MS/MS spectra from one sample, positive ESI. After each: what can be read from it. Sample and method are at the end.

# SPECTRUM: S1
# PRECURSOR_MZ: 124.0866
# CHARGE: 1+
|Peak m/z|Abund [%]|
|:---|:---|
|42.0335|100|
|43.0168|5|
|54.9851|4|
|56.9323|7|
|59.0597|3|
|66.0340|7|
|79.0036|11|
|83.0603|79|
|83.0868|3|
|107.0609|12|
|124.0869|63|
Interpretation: Ion formula C6H10N3+; adduct and structure open. Estimated probability 1.00. RT 6.9 min.
Annotated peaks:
- 42.0335: C2H4N+ (C4H6N2 lost)
- 66.0340: C4H4N+ (C2H6N2 lost)
- 83.0603: C4H7N2+ (C2H3N lost)
- 107.0609: C6H7N2+ (NH3 lost)
- 124.0869: C6H10N3+ (precursor)

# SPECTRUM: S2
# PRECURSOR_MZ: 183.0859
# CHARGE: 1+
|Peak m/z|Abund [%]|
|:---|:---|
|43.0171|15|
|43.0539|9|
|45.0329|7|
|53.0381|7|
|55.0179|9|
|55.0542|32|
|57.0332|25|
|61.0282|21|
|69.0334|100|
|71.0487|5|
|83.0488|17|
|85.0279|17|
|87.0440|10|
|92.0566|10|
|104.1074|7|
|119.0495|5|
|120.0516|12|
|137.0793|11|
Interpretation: [M+H]+ of C6H14O6. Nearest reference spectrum Mannitol, OCC(O)C(O)C(O)C(O)CO; the fit is partial, so an isomer is as likely. Compound class: Organooxygen compounds. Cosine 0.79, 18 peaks. RT 1.6 min.
Annotated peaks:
- 43.0171: C2H3O+
- 43.0539: C3H7+
- 45.0329: C2H5O+
- 53.0381: C4H5+
- 55.0179: C3H3O+
- 55.0542: C4H7+
- 57.0332: C3H5O+
- 61.0282: C2H5O2+
- 69.0334: C4H5O+
- 71.0487: C4H7O+
- 83.0488: C5H7O+
- 85.0279: C4H5O2+ (C2H10O4 lost)
- 87.0440: C4H7O2+ (C2H8O4 lost)

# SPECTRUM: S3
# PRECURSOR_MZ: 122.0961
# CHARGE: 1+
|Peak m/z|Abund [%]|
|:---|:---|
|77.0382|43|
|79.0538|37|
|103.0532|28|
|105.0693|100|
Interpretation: Level 4: C8H12N+. RT 2.8 min.
Annotated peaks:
- 77.0382: C6H5+ (C2H7N lost)
- 79.0538: C6H7+ (C2H5N lost)
- 105.0693: C8H9+ (NH3 lost)

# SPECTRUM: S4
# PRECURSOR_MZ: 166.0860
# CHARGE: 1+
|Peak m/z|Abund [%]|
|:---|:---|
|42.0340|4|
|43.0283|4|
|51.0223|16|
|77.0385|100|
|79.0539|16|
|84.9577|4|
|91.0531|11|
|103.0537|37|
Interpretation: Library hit: Phenylalanine; C9H11NO2; [M+H]+; O=C(O)C(N)Cc1ccccc1. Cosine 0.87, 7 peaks. RT 1.8 min.
Annotated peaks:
- 42.0340: C2H4N+
- 51.0223: C4H3+
- 77.0385: C6H5+ phenyl
- 79.0539: C6H7+ (C3H5NO2 lost)
- 91.0531: C7H7+ benzyl/tropylium
- 103.0537: C8H7+ (CH5NO2 lost)

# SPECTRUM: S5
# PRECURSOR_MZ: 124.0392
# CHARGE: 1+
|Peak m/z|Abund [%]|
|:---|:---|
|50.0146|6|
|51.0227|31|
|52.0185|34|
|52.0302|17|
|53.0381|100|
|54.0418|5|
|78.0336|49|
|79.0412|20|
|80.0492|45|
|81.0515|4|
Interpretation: [M+H]+ of nicotinic acid (C6H5NO2); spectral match. O=C(O)c1cccnc1. Compound class: Organoheterocyclic compounds > Pyridines and derivatives. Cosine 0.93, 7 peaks. RT 1.8 min.
Annotated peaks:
- 51.0227: C4H3+ (C2H3NO2 lost)
- 52.0185: C3H2N+ (C3H4O2 lost)
- 53.0381: C4H5+ (C2HNO2 lost)
- 78.0336: C5H4N+ (CH2O2 lost)
- 79.0412: C5H5N+•
- 80.0492: C5H6N+ (CO2 lost)

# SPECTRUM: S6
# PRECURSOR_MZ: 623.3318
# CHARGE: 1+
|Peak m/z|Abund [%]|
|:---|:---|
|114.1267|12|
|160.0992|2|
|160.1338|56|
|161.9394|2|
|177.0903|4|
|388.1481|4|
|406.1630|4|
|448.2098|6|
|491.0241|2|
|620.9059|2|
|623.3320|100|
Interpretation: Unknown. RT 8.5 min.

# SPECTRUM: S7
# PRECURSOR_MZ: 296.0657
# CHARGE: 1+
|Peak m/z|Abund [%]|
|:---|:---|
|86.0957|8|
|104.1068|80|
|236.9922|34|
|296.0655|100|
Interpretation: [M+K]+ of C8H20NO6P: Glycero-3-phosphocholine, C[N+](C)(C)CCOP(=O)([O-])OCC(O)CO. Estimated probability 0.95. RT 1.5 min.
Annotated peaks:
- 86.0957: C5H12N+
- 104.1068: C5H14NO+ choline
- 236.9922: C5H11KO6P+ (C3H9N lost)
- 296.0655: C8H20KNO6P+ (precursor)
Possible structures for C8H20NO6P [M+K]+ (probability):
- Glycero-3-phosphocholine, C[N+](C)(C)CCOP(=O)([O-])OCC(O)CO: 0.95
- not listed: 0.05

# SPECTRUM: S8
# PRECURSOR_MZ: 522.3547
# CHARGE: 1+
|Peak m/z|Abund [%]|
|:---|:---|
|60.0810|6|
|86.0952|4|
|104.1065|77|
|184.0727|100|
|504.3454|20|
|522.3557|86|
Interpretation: [M+H]+ of LPC 18:1, C26H52NO7P (rule-based lipid annotation). Double-bond position and branching are not determined. RT 11.0 min.
Annotated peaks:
- 60.0810: C3H10N+
- 104.1065: C5H14NO+
- 184.0727: C5H15NO4P+
- 504.3454: C26H51NO6P+ (H2O lost)
- 522.3557: C26H53NO7P+ (precursor)

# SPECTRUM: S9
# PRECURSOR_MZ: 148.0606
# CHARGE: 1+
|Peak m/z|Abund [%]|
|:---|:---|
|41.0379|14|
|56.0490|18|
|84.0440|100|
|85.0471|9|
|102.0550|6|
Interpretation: C5H9NO4, seen as [M+H]+. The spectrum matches glutamic acid, NC(CCC(=O)O)C(=O)O (MSI level 2). Regioisomers cannot be ruled out by MS2. Class: Carboxylic acids and derivatives. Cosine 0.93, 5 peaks. RT 1.5 min.
Annotated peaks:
- 41.0379: C3H5+
- 56.0490: C3H6N+ (C2H4O4 lost)
- 84.0440: C4H6NO+ (CH2O2 + H2O lost)
- 102.0550: C4H8NO2+ (CH2O2 lost)

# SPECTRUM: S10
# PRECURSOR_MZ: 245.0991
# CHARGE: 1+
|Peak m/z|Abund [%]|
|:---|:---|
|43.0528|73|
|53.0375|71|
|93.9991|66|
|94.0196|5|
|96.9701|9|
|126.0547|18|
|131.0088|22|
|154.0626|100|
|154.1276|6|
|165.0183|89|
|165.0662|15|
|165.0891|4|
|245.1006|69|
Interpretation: Unknown. RT 2.2 min.

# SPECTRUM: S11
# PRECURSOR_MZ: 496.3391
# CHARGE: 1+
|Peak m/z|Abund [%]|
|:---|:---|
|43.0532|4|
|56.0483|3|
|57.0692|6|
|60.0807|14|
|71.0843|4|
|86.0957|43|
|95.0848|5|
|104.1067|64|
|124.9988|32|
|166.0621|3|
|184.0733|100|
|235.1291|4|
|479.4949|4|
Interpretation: lysophosphatidylcholine; LPC 16:0; C24H50NO7P; [M+H]+. RT 10.7 min.
Annotated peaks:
- 43.0532: C3H7+
- 57.0692: C4H9+
- 60.0807: C3H10N+
- 86.0957: C5H12N+
- 95.0848: C7H11+
- 104.1067: C5H14NO+
- 124.9988: C2H6O4P+
- 184.0733: C5H15NO4P+

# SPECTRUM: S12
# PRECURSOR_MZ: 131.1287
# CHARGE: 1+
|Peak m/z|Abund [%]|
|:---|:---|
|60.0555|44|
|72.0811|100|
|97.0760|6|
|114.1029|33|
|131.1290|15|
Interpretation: [M+H]+ of C5H14N4: Agmatine, N=C(N)NCCCCN. Class: Organonitrogen compounds. Estimated probability 0.95. RT 1.4 min.
Annotated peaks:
- 72.0811: C4H10N+ (CH5N3 lost)
- 114.1029: C5H12N3+ (NH3 lost)
- 131.1290: C5H15N4+ (precursor)
Possible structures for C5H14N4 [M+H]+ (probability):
- Agmatine, N=C(N)NCCCCN: 0.95
- not listed: 0.05

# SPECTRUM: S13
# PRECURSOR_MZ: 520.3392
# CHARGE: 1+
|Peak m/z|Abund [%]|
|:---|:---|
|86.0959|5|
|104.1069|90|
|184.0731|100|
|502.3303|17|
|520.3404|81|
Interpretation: Fragments are those of a lysophosphatidylcholine. Mass fits LPC 18:2, C26H50NO7P, as [M+H]+. Double-bond position and branching are not determined. RT 10.4 min.
Annotated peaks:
- 86.0959: C5H12N+
- 104.1069: C5H14NO+
- 184.0731: C5H15NO4P+
- 520.3404: C26H51NO7P+ (precursor)

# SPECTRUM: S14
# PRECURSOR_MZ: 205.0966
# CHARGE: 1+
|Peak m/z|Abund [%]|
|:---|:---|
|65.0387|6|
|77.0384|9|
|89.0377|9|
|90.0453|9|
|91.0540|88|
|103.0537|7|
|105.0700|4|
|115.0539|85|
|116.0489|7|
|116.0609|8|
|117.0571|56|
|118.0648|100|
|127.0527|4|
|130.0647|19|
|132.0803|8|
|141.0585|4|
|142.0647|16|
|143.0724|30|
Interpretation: Tryptophan, C11H12N2O2, [M+H]+, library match (level 2). SMILES NC(Cc1c[nH]c2ccccc12)C(=O)O. RT 2.8 min.
Annotated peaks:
- 65.0387: C5H5+
- 77.0384: C6H5+ phenyl
- 89.0377: C7H5+
- 91.0540: C7H7+
- 103.0537: C8H7+
- 105.0700: C8H9+
- 115.0539: C9H7+ (C2H6N2O2 lost)
- 117.0571: C8H7N+•
- 118.0648: C8H8N+ (C3H5NO2 lost)
- 130.0647: C9H8N+ indolylmethyl (quinolinium)
- 132.0803: C9H10N+ (C2H3NO2 lost)
- 142.0647: C10H8N+ (CH5NO2 lost)
- 143.0724: C10H9N+•

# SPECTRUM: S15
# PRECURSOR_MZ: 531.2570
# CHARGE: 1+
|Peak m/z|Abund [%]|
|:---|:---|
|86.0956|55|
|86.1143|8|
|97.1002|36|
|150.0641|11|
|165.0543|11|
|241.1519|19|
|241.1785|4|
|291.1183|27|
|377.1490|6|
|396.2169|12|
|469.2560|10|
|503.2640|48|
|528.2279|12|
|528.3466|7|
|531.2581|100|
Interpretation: Unknown. RT 12.4 min.

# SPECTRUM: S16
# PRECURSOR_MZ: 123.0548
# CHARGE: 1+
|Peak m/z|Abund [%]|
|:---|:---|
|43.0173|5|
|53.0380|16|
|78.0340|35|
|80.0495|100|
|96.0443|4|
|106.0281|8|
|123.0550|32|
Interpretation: Level 2: Nicotinamide | C6H6N2O | [M+H]+ | N=C(O)c1cccnc1 Stereochemistry is not determined. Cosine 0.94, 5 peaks. RT 1.7 min.
Annotated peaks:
- 53.0380: C4H5+ (C2H2N2O lost)
- 78.0340: C5H4N+ (CH3NO lost)
- 80.0495: C5H6N+ (HNCO lost)
- 96.0443: C5H6NO+ (HCN lost)
- 106.0281: C6H4NO+ (NH3 lost)
- 123.0550: C6H7N2O+ (precursor)

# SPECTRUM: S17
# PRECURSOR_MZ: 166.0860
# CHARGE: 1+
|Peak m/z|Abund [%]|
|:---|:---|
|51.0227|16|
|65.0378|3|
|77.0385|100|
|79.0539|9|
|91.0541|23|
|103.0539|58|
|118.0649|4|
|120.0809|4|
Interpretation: Putatively Phenylalanine (C9H11NO2, [M+H]+): OC(=O)C(N)Cc1ccccc1 No standard was run, so an isomer is possible. Compound class: Carboxylic acids and derivatives. RT 2.3 min.
Annotated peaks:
- 51.0227: C4H3+
- 65.0378: C5H5+
- 77.0385: C6H5+ phenyl
- 79.0539: C6H7+ (C3H5NO2 lost)
- 91.0541: C7H7+ benzyl/tropylium
- 103.0539: C8H7+ (CH5NO2 lost)
- 118.0649: C8H8N+ (CH4O2 lost)
- 120.0809: C8H10N+ phenylalanine immonium

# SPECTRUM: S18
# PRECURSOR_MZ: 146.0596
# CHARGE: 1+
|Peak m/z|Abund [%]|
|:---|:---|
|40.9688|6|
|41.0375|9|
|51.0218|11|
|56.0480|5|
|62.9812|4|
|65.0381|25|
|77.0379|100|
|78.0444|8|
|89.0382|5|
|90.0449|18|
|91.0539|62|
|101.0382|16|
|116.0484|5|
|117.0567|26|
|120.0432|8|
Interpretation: Ion formula C9H8NO+; adduct and structure open. Class: Quinolines and derivatives. Estimated probability 1.00. RT 3.0 min.
Annotated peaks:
- 65.0381: C5H5+ (C4H3NO lost)
- 77.0379: C6H5+ (C3H3NO lost)
- 89.0382: C7H5+ (C2H3NO lost)
- 91.0539: C7H7+ (C2HNO lost)
- 101.0382: C8H5+ (CH3NO lost)
- 116.0484: C8H6N+ (CH2O lost)
- 117.0567: C8H7N+•
- 120.0432: C7H6NO+ (C2H2 lost)

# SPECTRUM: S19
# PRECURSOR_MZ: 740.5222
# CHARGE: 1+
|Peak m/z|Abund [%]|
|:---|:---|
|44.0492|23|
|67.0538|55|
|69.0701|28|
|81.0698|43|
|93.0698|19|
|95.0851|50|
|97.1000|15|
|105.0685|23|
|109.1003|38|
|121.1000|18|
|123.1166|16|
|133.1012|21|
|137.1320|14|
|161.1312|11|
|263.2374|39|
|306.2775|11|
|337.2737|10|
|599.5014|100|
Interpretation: [M+H]+ of PE 36:4, C41H74NO8P (rule-based lipid annotation). RT 14.9 min.
Annotated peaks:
- 44.0492: C2H6N+
- 67.0538: C5H7+
- 69.0701: C5H9+
- 81.0698: C6H9+
- 93.0698: C7H9+
- 95.0851: C7H11+
- 97.1000: C7H13+
- 109.1003: C8H13+
- 121.1000: C9H13+
- 123.1166: C9H15+
- 133.1012: C10H13+
- 137.1320: C10H17+
- 161.1312: C12H17+
- 263.2374: C18H31O+
- 306.2775: C20H36NO+
- 337.2737: C21H37O3+
- 599.5014: C39H67O4+

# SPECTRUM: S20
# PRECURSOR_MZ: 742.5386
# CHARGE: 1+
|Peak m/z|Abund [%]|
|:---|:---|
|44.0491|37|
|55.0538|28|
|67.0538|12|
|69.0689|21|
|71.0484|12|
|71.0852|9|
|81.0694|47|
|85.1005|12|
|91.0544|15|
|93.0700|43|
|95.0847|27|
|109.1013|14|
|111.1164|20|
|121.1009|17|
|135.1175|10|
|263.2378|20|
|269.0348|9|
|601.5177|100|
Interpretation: Level 3: PE 36:3 | C41H76NO8P | [M+H]+. Only the total of carbons and double bonds is known. RT 15.3 min.
Annotated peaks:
- 44.0491: C2H6N+
- 55.0538: C4H7+
- 67.0538: C5H7+
- 69.0689: C5H9+
- 71.0484: C4H7O+
- 71.0852: C5H11+
- 81.0694: C6H9+
- 85.1005: C6H13+
- 91.0544: C7H7+
- 93.0700: C7H9+
- 95.0847: C7H11+
- 109.1013: C8H13+
- 111.1164: C8H15+
- 121.1009: C9H13+
- 135.1175: C10H15+
- 269.0348: C15H10O3P+
- 601.5177: C39H69O4+

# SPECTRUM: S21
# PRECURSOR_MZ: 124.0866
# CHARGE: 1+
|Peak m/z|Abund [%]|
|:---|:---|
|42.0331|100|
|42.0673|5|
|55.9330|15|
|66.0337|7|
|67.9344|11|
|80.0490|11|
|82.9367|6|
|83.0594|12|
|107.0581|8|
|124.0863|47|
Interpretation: Ion C6H10N3+, likely [M+H]+ of C6H9N3; structure open. Estimated probability 0.96. RT 4.5 min.
Annotated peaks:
- 42.0331: C2H4N+ (C4H6N2 lost)
- 66.0337: C4H4N+ (C2H6N2 lost)
- 80.0490: C5H6N+ (CH4N2 lost)
- 83.0594: C4H7N2+ (C2H3N lost)
- 124.0863: C6H10N3+ (precursor)
Possible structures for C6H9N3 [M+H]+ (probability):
- 2,4,6-trimethyl-1,3,5-triazine, Cc1nc(C)nc(C)n1: 0.15
- Cyanomethine, Cc1cc(N)nc(C)n1: 0.09
- 2,5-dimethylpyrimidin-4-amine, Cc1ncc(C)c(N)n1: 0.03
- not listed: 0.73

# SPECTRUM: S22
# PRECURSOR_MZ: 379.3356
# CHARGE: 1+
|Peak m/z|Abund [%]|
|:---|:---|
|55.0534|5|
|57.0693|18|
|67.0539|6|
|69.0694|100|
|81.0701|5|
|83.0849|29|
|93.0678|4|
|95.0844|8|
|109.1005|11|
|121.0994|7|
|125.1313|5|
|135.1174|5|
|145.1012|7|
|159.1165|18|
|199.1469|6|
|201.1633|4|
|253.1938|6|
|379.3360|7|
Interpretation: Ion formula C28H43+; adduct and structure open. Class: Steroids and steroid derivatives. Estimated probability 1.00. RT 15.0 min.
Annotated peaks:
- 55.0534: C4H7+
- 57.0693: C4H9+
- 67.0539: C5H7+
- 69.0694: C5H9+
- 81.0701: C6H9+
- 83.0849: C6H11+
- 95.0844: C7H11+
- 109.1005: C8H13+
- 125.1313: C9H17+
- 135.1174: C10H15+
- 145.1012: C11H13+
- 159.1165: C12H15+
- 199.1469: C15H19+
- 201.1633: C15H21+
- 253.1938: C19H25+
- 379.3360: C28H43+ (precursor)
Possible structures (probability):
- Ergosterol, CC(C)C(C)C=CC(C)C1CCC2C3=CC=C4CC(O)CCC4(C)C3CCC21C as [M+H-H2O]+: 0.26
- CC(C)C(C)C=CC(C)C1CCC2C3C(O)C=C4CC(O)CCC4(C)C3CCC12C as [M+H-2H2O]+: 0.08
- CC1=C(C=CC2=CCCC3(C)C2CCC3C(C)C=CC(C)C(C)C)CC(O)CC1 as [M+H-H2O]+: 0.04
- ergosta-7,22-diene-3beta,6beta-diol, CC(C)C(C)C=CC(C)C1CCC2C3=CC(O)C4CC(O)CCC4(C)C3CCC21C as [M+H-2H2O]+: 0.03
- not listed: 0.59

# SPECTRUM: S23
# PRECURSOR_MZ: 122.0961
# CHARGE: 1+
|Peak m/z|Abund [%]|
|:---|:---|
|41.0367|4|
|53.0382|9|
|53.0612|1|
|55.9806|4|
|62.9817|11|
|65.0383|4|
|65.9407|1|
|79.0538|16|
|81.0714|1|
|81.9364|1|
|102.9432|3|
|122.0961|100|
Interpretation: Ion formula C8H12N+; adduct and structure open. Estimated probability 0.96. RT 7.9 min.
Annotated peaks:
- 53.0382: C4H5+ (C4H7N lost)
- 65.0383: C5H5+ (C3H7N lost)
- 79.0538: C6H7+ (C2H5N lost)
- 122.0961: C8H12N+ (precursor)

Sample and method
Sample origin: Aspergillus section Flavi
Mass spectrometer: Agilent Quadrupole Time-of-Flight LC/MS
This injection: extract: isopropanol:ethyl acetate (1:3) with 1% formic acid; medium: Czapek yeast agar (CYA); time: 7 days; material: agar culture plugs
Project: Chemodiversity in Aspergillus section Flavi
